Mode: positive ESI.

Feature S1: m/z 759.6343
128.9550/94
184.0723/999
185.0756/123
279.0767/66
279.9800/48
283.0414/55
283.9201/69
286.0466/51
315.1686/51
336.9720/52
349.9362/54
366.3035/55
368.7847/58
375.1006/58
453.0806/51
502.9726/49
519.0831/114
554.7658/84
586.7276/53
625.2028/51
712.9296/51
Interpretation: sphingomyelin; SM 38:1;O2; C43H87N2O6P; [M+H]+. Eluted at 415 s.

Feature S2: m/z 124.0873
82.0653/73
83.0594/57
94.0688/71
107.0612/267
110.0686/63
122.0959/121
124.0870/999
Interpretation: C6H10N3+; most likely C6H9N3 as [M+H]+. No structure assigned. Estimated probability 0.94. Eluted at 729 s.
Candidates for C6H9N3 [M+H]+, with the chance of each: 0.40 2-amino-4,6-dimethylpyrimidine, Cc1cc(C)nc(N)n1; 0.04 benzene-1,3,5-triamine, Nc1cc(N)cc(N)c1; 0.56 not listed

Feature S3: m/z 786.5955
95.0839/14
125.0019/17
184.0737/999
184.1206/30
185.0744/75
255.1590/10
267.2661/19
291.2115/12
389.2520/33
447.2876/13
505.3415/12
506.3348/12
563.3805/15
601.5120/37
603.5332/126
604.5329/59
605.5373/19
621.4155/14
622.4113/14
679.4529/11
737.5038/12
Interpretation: The ion is C44H85NO8P+. Estimated probability 0.98. Eluted at 580 s.

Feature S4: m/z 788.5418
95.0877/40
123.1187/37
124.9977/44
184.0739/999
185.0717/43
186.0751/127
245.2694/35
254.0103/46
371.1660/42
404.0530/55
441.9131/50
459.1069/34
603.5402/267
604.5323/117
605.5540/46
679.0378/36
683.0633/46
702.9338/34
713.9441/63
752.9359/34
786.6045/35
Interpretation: C42H79NO10P+; most likely C42H78NO10P as [M+H]+. No structure assigned. Estimated probability 0.95. Eluted at 400 s.

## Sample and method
Instrument: maXis
Study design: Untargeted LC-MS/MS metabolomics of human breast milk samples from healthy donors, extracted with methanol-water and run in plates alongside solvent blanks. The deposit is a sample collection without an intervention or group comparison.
Run type: blank
Method: positive ESI, C18 RP-UPLC, maXis Impact, methanol blank
